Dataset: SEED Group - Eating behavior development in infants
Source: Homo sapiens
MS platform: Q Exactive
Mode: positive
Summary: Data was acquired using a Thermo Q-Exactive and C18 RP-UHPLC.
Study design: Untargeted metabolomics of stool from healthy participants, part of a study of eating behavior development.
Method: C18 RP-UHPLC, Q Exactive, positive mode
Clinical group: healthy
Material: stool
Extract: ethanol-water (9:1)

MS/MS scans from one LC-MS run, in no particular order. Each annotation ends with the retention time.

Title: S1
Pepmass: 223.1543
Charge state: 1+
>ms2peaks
55.0548:5 [C4H7+]
70.0656:6
86.0965:6
89.0598:100 [C4H9O2+]
133.0861:50
151.0967:18 [C6H15O4+ (loss of C4H8O)]
162.1279:8
176.9809:37
194.9912:7
199.9968:43
$$$$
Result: C10H23O5+; most likely C10H22O5 as [M+H]+. No structure assigned. Class: Organooxygen compounds. Retention time: 2.10 min.

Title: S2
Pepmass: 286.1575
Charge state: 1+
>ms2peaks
95.0492:20 [C6H7O+]
115.0867:20 [C5H11N2O+]
125.0057:67 [C6H5OS+]
138.0915:18 [C8H12NO+]
147.0587:100 [C5H11N2OS+]
168.1385:14 [C10H18NO+]
170.0636:27 [C8H12NOS+]
241.1004:29 [C11H17N2O2S+ (loss of C2H7N)]
244.9360:21
286.1584:40 [C13H24N3O2S+ (precursor)]
$$$$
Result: C13H24N3O2S+; most likely C13H23N3O2S as [M+H]+. No structure assigned. Retention time: 1.80 min.
Structure candidates for C13H23N3O2S [M+H]+, most likely first: CNC(C=O)NCCSCc1ccc(CN(C)C)o1: 8%; CN(C)Cc1ccc(CSCCNC(=O)N(C)C)o1 (in silico): 6%; something else: 86%

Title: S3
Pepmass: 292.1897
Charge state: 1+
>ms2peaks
57.0704:12 [C4H9+]
120.0808:100 [C8H10N+ phenylalanine immonium]
127.1117:4 [C8H15O+]
166.0863:78 [C9H12NO2+]
$$$$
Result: Neutral formula C17H25NO3 ([M+H]+); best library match Phe-C8:0, SMILES CCCCCCCC(=O)NC(Cc1ccccc1)C(=O)O. Retention time: 5.35 min.

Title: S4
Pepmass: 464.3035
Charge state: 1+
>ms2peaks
81.0701:32 [C6H9+]
89.0598:52
126.0219:55
133.1014:56
297.1229:46
317.2257:34 [C24H29+]
335.2367:100 [C24H31O+]
353.2478:65 [C24H33O2+]
428.2803:30 [C26H38NO4+ (loss of 2 H2O)]
446.2914:30 [C26H40NO5+ (loss of H2O)]
$$$$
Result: C26H42NO6+; most likely C26H41NO6 as [M+H]+. No structure assigned. Class: Steroids and steroid derivatives. Retention time: 4.22 min.

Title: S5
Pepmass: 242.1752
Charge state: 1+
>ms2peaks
67.0546:4 [C5H7+]
70.0655:12 [C4H8N+]
88.0758:10 [C4H10NO+]
98.0601:11 [C5H8NO+]
109.1013:12 [C8H13+]
114.0551:6 [C5H8NO2+]
137.0962:2 [C9H13O+]
206.1542:3 [C13H20NO+ (loss of 2 H2O)]
224.1648:34 [C13H22NO2+ (loss of H2O)]
242.1752:100 [C13H24NO3+ (precursor)]
$$$$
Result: Composition C13H24NO3+; not identified further. Retention time: 3.98 min.

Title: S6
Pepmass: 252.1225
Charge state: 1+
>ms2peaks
88.0757:13 [C4H10NO+]
119.0492:7 [C8H7O+]
123.0440:17 [C7H7O2+]
135.0678:45
136.0618:21
137.0458:18
147.0440:11 [C9H7O2+]
165.0547:21 [C9H9O3+ (loss of C4H9NO)]
206.1177:100 [C12H16NO2+ (loss of CH2O2)]
252.1230:24 [C13H18NO4+ (precursor)]
$$$$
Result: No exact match. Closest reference: a known compound, O=C(O)C1CCCN1C(Cc1ccc(O)cc1)C(=O)O ([M+H]+ 280.1179), shifted by -27.9949 (-CO). 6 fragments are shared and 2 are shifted. That gives C13H17NO4 ([M+H]+). The formula is firmer than the structure. Retention time: 0.42 min.

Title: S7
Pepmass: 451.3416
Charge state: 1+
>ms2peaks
109.1012:43 [C8H13+]
145.1012:37 [C11H13+]
169.1012:32 [C13H13+]
251.1793:100
253.1949:34
269.1898:34
297.2206:33
361.2892:33 [C27H37+ (loss of H10O5)]
379.2997:92 [C27H39O+ (loss of H8O4)]
397.3102:48 [C27H41O2+ (loss of 3 H2O)]
$$$$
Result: Level 3: related to the [M+H]+ ion of a known compound, CC(CO)C(O)CCC(C)C1CCC2C3C(O)CC4CC(O)CCC4(C)C3CC(O)C12C, with -H2 (-2.0157 Da). (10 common, 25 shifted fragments) So [M+H]+ of C27H46O5. Treat the relationship as a lead only. Retention time: 4.61 min.

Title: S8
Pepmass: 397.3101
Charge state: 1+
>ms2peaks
81.0700:28 [C6H9+]
95.0855:31 [C7H11+]
109.1012:59 [C8H13+]
121.1012:33
211.1483:28 [C16H19+]
251.1794:30 [C19H23+]
253.1949:30 [C19H25+]
361.2893:36 [C27H37+ (loss of 2 H2O)]
379.2997:64 [C27H39O+ (loss of H2O)]
397.3104:100 [C27H41O2+ (precursor)]
$$$$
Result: Composition C27H41O2+; not identified further. Class: Steroids and steroid derivatives. Retention time: 4.76 min.

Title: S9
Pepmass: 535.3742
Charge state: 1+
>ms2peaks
84.0809:59 [C5H10N+]
89.0598:30
129.1023:48 [C6H13N2O+]
130.0863:36 [C6H12NO2+]
133.0860:15
147.1128:30 [C6H15N2O2+]
148.0040:35
335.2367:10
517.3644:18 [C30H49N2O5+ (loss of H2O)]
535.3749:100 [C30H51N2O6+ (precursor)]
$$$$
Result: C30H51N2O6+; most likely C30H50N2O6 as [M+H]+. No structure assigned. Class: Steroids and steroid derivatives. Retention time: 3.85 min.
Structure candidates for C30H50N2O6 [M+H]+, most likely first: CC(CCC(=O)NC(CCCCN)C(=O)O)C1CCC2C3C(=O)CC4CC(O)CCC4(C)C3CC(O)C12C (in silico): 12%; something else: 88%

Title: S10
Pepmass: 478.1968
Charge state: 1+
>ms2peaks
60.0448:19 [C2H6NO+]
269.1284:14 [C16H17N2O2+]
271.1078:19 [C15H15N2O3+]
297.1228:100 [C17H17N2O3+]
413.1674:15
431.1777:21
450.2024:64 [C25H28N3O5+ (loss of CO)]
460.1868:99 [C26H26N3O5+ (loss of H2O)]
461.1907:14
478.1975:99 [C26H28N3O6+ (precursor)]
$$$$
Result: Composition C26H28N3O6+; not identified further. Class: Tetrapyrroles and derivatives. Retention time: 5.14 min.
Structure candidates for C26H27N3O6 [M+H]+, most likely first: C=CC1=C(C)C(=O)N=C1C=c1[nH]c(=Cc2[nH]c(C=O)c(C)c2CCC(=O)O)c(CCC(=O)O)c1C (in silico): 6%; C=CC1=C(C)C(C=c2[nH]c(=Cc3[nH]c(C=O)c(C)c3CCC(=O)O)c(CCC(=O)O)c2C)=NC1=O (in silico): 6%; something else: 88%

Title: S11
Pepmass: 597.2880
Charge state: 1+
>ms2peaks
89.0598:11 [C4H9O2+]
126.0220:35 [C2H8NO3S+]
175.1482:8 [C13H19+]
201.1638:14 [C15H21+]
208.0639:13 [C7H14NO4S+]
215.1797:9 [C16H23+]
321.2577:8
339.2688:13 [C24H35O+]
464.2833:100 [C22H42NO9+]
465.2864:15
$$$$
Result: Taurochenodeoxycholic acid 3-sulfate, CC(CCC(=O)NCCS(=O)(=O)O)C1CCC2C3C(O)CC4CC(OS(=O)(=O)O)CCC4(C)C3CCC12C or a close isomer (C26H45NO9S2, [M+NH4]+). Class: Steroids and steroid derivatives. Retention time: 3.97 min.
Structure candidates for C26H45NO9S2 [M+NH4]+, most likely first: Taurochenodeoxycholic acid 3-sulfate, CC(CCC(=O)NCCS(=O)(=O)O)C1CCC2C3C(O)CC4CC(OS(=O)(=O)O)CCC4(C)C3CCC12C: 38%; Taurochenodeoxycholic acid 7-sulfate, CC(CCC(=O)NCCS(=O)(=O)O)C1CCC2C3C(OS(=O)(=O)O)CC4CC(O)CCC4(C)C3CCC12C: 12%; taurodeoxycholic acid 3-sulfate, CC(CCC(=O)NCCS(=O)(=O)O)C1CCC2C3CCC4CC(OS(=O)(=O)O)CCC4(C)C3CC(O)C12C: 9%; something else: 41%

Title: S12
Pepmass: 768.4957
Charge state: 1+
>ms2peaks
87.0442:21 [C4H7O2+]
89.0598:100 [C4H9O2+]
131.0704:5 [C6H11O3+]
133.0860:61
177.1123:15 [C8H17O4+]
$$$$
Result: C34H74NO17+; most likely C34H70O17 as [M+NH4]+. No structure assigned. Class: Organooxygen compounds. Retention time: 3.30 min.
Structure candidates for C34H70O17 [M+NH4]+, most likely first: CCC(CO)(COCCOCCOCCOCCOCCOCCOCCO)COCCOCCOCCOCCOCCOCCOCCO (in silico): 7%; CCC(COCCOCCOCCOCCO)(COCCOCCOCCOCCOCCO)COCCOCCOCCOCCOCCO (in silico): 4%; something else: 89%

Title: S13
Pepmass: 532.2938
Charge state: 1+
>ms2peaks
87.0442:97 [C4H7O2+]
89.0598:100 [C4H9O2+]
126.0221:43 [C2H8NO3S+]
131.0705:21 [C6H11O3+]
133.0861:55
209.1328:16 [C16H17+]
317.2266:28 [C24H29+]
335.2369:61 [C24H31O+]
422.1835:14 [C18H32NO8S+]
460.2521:32 [C26H38NO4S+ (loss of H8O4)]
$$$$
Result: C26H46NO8S+; most likely C26H45NO8S as [M+H]+. No structure assigned. Class: Steroids and steroid derivatives. Retention time: 3.33 min.

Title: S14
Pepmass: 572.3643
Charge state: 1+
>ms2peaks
89.0597:15 [C4H9O2+]
103.0390:13 [C4H7O3+]
133.0859:8
145.0607:9
171.1380:100 [C10H19O2+]
172.1412:4
$$$$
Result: C26H54NO12+; most likely C26H50O12 as [M+NH4]+. No structure assigned. Class: Carboxylic acids and derivatives. Retention time: 5.33 min.
Structure candidates for C26H50O12 [M+NH4]+, most likely first: CCCCCCCC(=O)OCCOCCOCCOCCOCCOCCOCCOCCOCC(=O)O: 46%; CCCCC(CC)C(=O)OCCOCCOCCOCCOCCOCCOCCOCCOCC(=O)O: 10%; something else: 44%

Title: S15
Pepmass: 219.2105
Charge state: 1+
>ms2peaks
67.0546:41 [C5H7+]
69.0702:41 [C5H9+]
81.0700:64 [C6H9+]
93.0699:34 [C7H9+]
95.0855:49 [C7H11+]
121.1012:100
135.1167:71 [C10H15+ (loss of C6H12)]
149.1324:28 [C11H17+ (loss of C5H10)]
177.1036:38
219.2109:73 [C16H27+ (precursor)]
$$$$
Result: Composition C16H27+; not identified further. Retention time: 5.58 min.

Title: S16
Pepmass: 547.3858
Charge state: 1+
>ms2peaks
70.0655:8 [C4H8N+]
89.0598:11
112.0870:5 [C5H10N3+]
115.0867:6 [C5H11N2O+]
116.0707:7 [C5H10NO2+]
133.0861:6
158.0926:19 [C6H12N3O2+]
175.1192:16 [C6H15N4O2+]
476.2827:4
547.3860:100 [C30H51N4O5+ (precursor)]
$$$$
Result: C30H51N4O5+; most likely C30H50N4O5 as [M+H]+. No structure assigned. Retention time: 4.38 min.

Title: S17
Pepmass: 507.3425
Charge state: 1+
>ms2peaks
81.0700:27 [C6H9+]
83.0493:40
87.0554:27 [C3H7N2O+]
89.0598:42
95.0855:26 [C7H11+]
133.0607:100 [C4H9N2O3+]
173.1326:31 [C13H17+]
191.1430:25
339.2684:25 [C24H35O+]
471.3233:36 [C28H43N2O4+ (loss of 2 H2O)]
$$$$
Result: C28H46N2O6, [M+H]+: Asn-UDCA or an isomer (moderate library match). CC(CCC(=O)NC(CC(N)=O)C(=O)O)C1CCC2C3C(O)CC4CC(O)CCC4(C)C3CCC12C The spectrum does not separate it from Asn-HDCA (CC(CCC(=O)NC(CC(N)=O)C(=O)O)C1CCC2C3CC(O)C4CC(O)CCC4(C)C3CCC12C). Retention time: 4.75 min.

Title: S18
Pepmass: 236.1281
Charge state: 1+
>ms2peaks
119.0730:18
172.1122:11 [C12H14N+ (loss of CH2O2 + H2O)]
190.1227:100 [C12H16NO+ (loss of CH2O2)]
191.1262:5
236.1282:16 [C13H18NO3+ (precursor)]
$$$$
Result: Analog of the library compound (O=C(O)C(Cc1ccccc1)NCC(O)C(O)CO); mass difference -34.0055, -H2O2. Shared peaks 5, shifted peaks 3. So [M+H]+ of C13H17NO3. The link is tentative. Retention time: 0.79 min.

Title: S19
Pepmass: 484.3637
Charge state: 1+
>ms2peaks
81.0701:37 [C6H9+]
87.0442:24 [C4H7O2+]
89.0598:100
95.0855:25 [C7H11+]
133.0860:49
251.1799:32 [C19H23+]
337.2531:37 [C24H33O+]
355.2637:45 [C24H35O2+]
395.2951:53 [C27H39O2+ (loss of H11NO4)]
413.3055:32 [C27H41O3+ (loss of H9NO3)]
$$$$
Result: C27H50NO6+; most likely C27H46O6 as [M+NH4]+. No structure assigned. Class: Steroids and steroid derivatives. Retention time: 4.28 min.

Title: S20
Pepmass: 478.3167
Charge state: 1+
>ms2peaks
89.0598:21
90.0550:50 [C3H8NO2+]
209.1327:23 [C16H17+]
227.1432:29 [C16H19O+]
317.2262:43 [C24H29+]
335.2367:100 [C24H31O+]
353.2478:29 [C24H33O2+]
424.2847:20 [C27H38NO3+ (loss of 3 H2O)]
442.2953:31 [C27H40NO4+ (loss of 2 H2O)]
460.3051:22 [C27H42NO5+ (loss of H2O)]
$$$$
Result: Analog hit: Ala-aMCA | CC(NC(=O)CCC(C)C1CCC2C3C(O)C(O)C4CC(O)CCC4(C)C3CCC12C)C(=O)O | [M+H]+ | delta -2.0157 | -H2. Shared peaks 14, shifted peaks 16. So [M+H]+ of C27H43NO6. Treat the relationship as a lead only. Retention time: 4.33 min.

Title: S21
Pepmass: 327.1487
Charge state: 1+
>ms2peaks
89.0598:52
110.0965:32 [C7H12N+]
124.0759:16 [C7H10NO+]
125.0056:27 [C6H5OS+]
133.0860:25
138.0914:100 [C8H12NO+]
156.0769:27 [C6H10N3O2+]
188.0490:85 [C6H10N3O2S+]
190.0647:14 [C6H12N3O2S+]
236.0980:18 [C12H16N2OS+•]
$$$$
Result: C14H23N4O3S+; most likely C14H22N4O3S as [M+H]+. No structure assigned. Retention time: 4.08 min.

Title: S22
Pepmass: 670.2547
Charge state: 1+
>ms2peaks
75.0443:18 [C3H7O2+]
85.0285:30 [C4H5O2+]
91.0390:17 [C3H7O3+]
97.0284:11 [C5H5O2+]
127.0389:19 [C6H7O3+]
136.0757:52 [C8H10NO+]
145.0496:33 [C6H9O4+]
163.0602:41 [C6H11O5+]
165.0547:66 [C9H9O3+]
182.0812:100 [C9H12NO3+]
$$$$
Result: Composition C27H44NO18+; not identified further. Retention time: 0.37 min.

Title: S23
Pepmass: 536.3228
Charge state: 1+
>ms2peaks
84.0809:8 [C5H10N+]
89.0598:21
105.0336:7 [C7H5O+]
130.0500:6 [C5H8NO3+]
133.0860:12
148.0605:16 [C5H10NO4+]
149.0598:100 [C9H9O2+]
317.2261:6
335.2366:14
353.2478:8 [C24H33O2+]
$$$$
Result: C29H46NO8+; most likely C29H45NO8 as [M+H]+. No structure assigned. Retention time: 4.16 min.

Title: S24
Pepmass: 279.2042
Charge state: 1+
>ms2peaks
81.0701:7 [C6H9+]
95.0857:7 [C7H11+]
121.1013:6
139.1119:68 [C9H15O+]
197.1537:39 [C12H21O2+ (loss of C2H7N2Na)]
204.0437:5
219.1356:10 [C12H20NaO2+ (loss of C2H8N2)]
238.1399:5
255.0904:6
279.2041:100 [C14H28N2NaO2+ (precursor)]
$$$$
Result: C14H28N2NaO2+; most likely C14H28N2O2 as [M+Na]+. No structure assigned. Class: Carboxylic acids and derivatives. This ion alone may not settle the call. Retention time: 4.19 min.

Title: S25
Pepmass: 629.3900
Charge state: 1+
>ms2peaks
73.0287:31 [C3H5O2+]
87.0442:25 [C4H7O2+]
89.0598:100 [C4H9O2+]
109.1012:26 [C8H13+]
127.1119:20 [C8H15O+]
133.0860:46
253.1952:27 [C19H25+]
363.3045:24
381.3156:90
399.3260:86 [C27H43O2+]
$$$$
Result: C33H57O11+; most likely C33H56O11 as [M+H]+. No structure assigned. Retention time: 4.55 min.

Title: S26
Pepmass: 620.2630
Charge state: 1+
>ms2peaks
126.0549:12 [C6H8NO2+]
138.0548:13 [C7H8NO2+]
144.0656:11 [C6H10NO3+]
203.0526:11 [C6H12NaO6+]
208.0581:22 [C8H11NNaO4+]
226.0684:19 [C8H13NNaO5+]
388.1215:77
458.2089:10 [C18H33N3NaO9+]
507.1773:20 [C18H32N2NaO13+]
620.2639:100 [C24H43N3NaO14+ (precursor)]
$$$$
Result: C24H43N3NaO14+; most likely C24H43N3O14 as [M+Na]+. No structure assigned. This ion alone may not settle the call. Retention time: 0.56 min.

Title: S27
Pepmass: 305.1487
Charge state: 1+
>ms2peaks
136.0759:31 [C8H10NO+]
152.0708:11 [C8H10NO2+]
164.0708:100 [C9H10NO2+]
165.0743:4
182.0813:20 [C9H12NO3+]
287.1386:5 [C16H19N2O3+ (loss of H2O)]
$$$$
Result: Composition C16H21N2O4+; not identified further. Class: Pyridines and derivatives. Retention time: 3.00 min.

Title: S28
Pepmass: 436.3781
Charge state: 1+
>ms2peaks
81.0700:15 [C6H9+]
95.0855:15 [C7H11+]
107.0856:15 [C8H11+]
109.1013:17 [C8H13+]
147.1168:14 [C11H15+]
159.1169:14 [C12H15+]
365.3204:100 [C27H41+ (loss of H9NO3)]
383.3311:42 [C27H43O+ (loss of 2 H2O + NH3)]
413.1669:14
431.1773:14
$$$$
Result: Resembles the [M+NH4]+ spectrum of trihydroxycholestanoic acid (CC(CCCC(C)C1CCC2C3C(O)CC4CC(O)CCC4(C)C3CC(O)C12C)C(=O)O, m/z 468.3684); the precursor differs by -O2. 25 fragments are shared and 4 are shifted. Likely C27H46O3, observed as [M+NH4]+. Treat the relationship as a lead only. Retention time: 5.03 min.

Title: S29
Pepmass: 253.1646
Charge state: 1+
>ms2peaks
59.0496:100 [C3H7O+]
89.0598:80 [C4H9O2+]
103.0754:97 [C5H11O2+]
133.0860:32
147.1016:14 [C7H15O3+]
230.9300:8
234.9518:58
235.9517:8
248.9408:16
253.1631:6 [C11H25O6+ (precursor)]
$$$$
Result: Composition C11H25O6+; not identified further. Retention time: 2.03 min.

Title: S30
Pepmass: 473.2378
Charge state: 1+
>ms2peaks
93.0699:15 [C7H9+]
117.0699:28 [C9H9+]
131.0855:42 [C10H11+]
145.1012:32 [C11H13+]
173.1326:100 [C13H17+]
343.1319:17
387.1519:18
403.1465:37
404.1495:15
405.1620:60
$$$$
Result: Composition C23H37O10+; not identified further. Retention time: 5.45 min.

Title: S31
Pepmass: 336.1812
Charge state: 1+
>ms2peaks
79.0545:6 [C6H7+]
85.0286:13 [C4H5O2+]
93.0699:8 [C7H9+]
95.0856:6 [C7H11+]
120.0809:100 [C8H10N+]
121.1012:14
125.0962:6 [C8H13O+]
166.0865:22 [C9H12NO2+]
272.1644:32 [C17H22NO2+ (loss of CH2O2 + H2O)]
290.1749:13 [C17H24NO3+ (loss of CH2O2)]
$$$$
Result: C18H26NO5+; most likely C18H25NO5 as [M+H]+. No structure assigned. Retention time: 4.07 min.
Structure candidates for C18H25NO5 [M+H]+, most likely first: 9-[[(1S)-1-carboxy-2-phenylethyl]amino]-9-oxononanoic acid, O=C(O)CCCCCCCC(=O)NC(Cc1ccccc1)C(=O)O (in silico): 19%; something else: 81%

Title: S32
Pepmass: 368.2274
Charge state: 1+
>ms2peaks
89.0598:22 [C4H9O2+]
95.0491:4 [C6H7O+]
113.0598:100 [C6H9O2+]
133.0861:11
157.0861:5 [C8H13O3+]
333.1910:4 [C16H29O7+ (loss of H2O + NH3)]
$$$$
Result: Composition C16H34NO8+; not identified further. This ion alone may not settle the call. Retention time: 3.01 min.

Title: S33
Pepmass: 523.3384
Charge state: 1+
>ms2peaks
87.0554:25 [C3H7N2O+]
89.0598:14
133.0608:100 [C4H9N2O3+]
209.1326:16 [C16H17+]
227.1436:13 [C16H19O+]
319.2420:31
337.2525:75
452.2798:17 [C28H38NO4+ (loss of H9NO3)]
469.3063:45 [C28H41N2O4+ (loss of 3 H2O)]
487.3168:11 [C28H43N2O5+ (loss of 2 H2O)]
$$$$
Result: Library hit: Asn-CA; C28H46N2O7; [M+H]+; O=C(N)CC(NC(=O)CCC(C)C1CCC2C3C(O)CC4CC(O)CCC4(C)C3CC(O)C12C)C(=O)O. Retention time: 4.28 min.

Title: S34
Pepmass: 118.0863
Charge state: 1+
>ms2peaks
56.9653:11
58.0656:5 [C3H8N+ (loss of C2H4O2)]
59.0734:7
68.9525:4
69.0702:5
72.0811:32 [C4H10N+ (loss of CH2O2)]
79.0181:5
92.0495:5
100.0243:5
118.0863:100 [C5H12NO2+ (precursor)]
$$$$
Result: Composition C5H12NO2+; not identified further. Class: Carboxylic acids and derivatives. Retention time: 1.85 min.

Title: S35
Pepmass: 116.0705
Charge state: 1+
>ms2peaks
56.9653:52
69.0702:16
70.0655:100 [C4H8N+ (loss of CH2O2)]
116.0707:33 [C5H10NO2+ (precursor)]
$$$$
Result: Composition C5H10NO2+; not identified further. Possibly formed in the source. Retention time: 0.81 min.

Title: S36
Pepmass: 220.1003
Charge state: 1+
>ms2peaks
61.0110:15 [C2H5S+]
74.0603:11 [C3H8NO+]
84.0809:15 [C5H10N+]
98.0964:24 [C6H12N+]
126.0913:85 [C7H12NO+ (loss of C2H6O2S)]
133.0317:47 [C5H9O2S+ (loss of C4H9NO)]
144.1019:76 [C7H14NO2+ (loss of C2H4OS)]
174.0947:100 [C8H16NOS+ (loss of CH2O2)]
175.0866:11
220.1008:25 [C9H18NO3S+ (precursor)]
$$$$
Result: C9H18NO3S+; most likely C9H17NO3S as [M+H]+. No structure assigned. Retention time: 0.38 min.
Structure candidates for C9H17NO3S [M+H]+, most likely first: CSCCC(NC(C)C(C)=O)C(=O)O (in silico): 10%; 2-(2-methylpropanoylamino)-4-methylsulfanylbutanoic acid, CSCCC(NC(=O)C(C)C)C(=O)O (in silico): 3%; something else: 87%
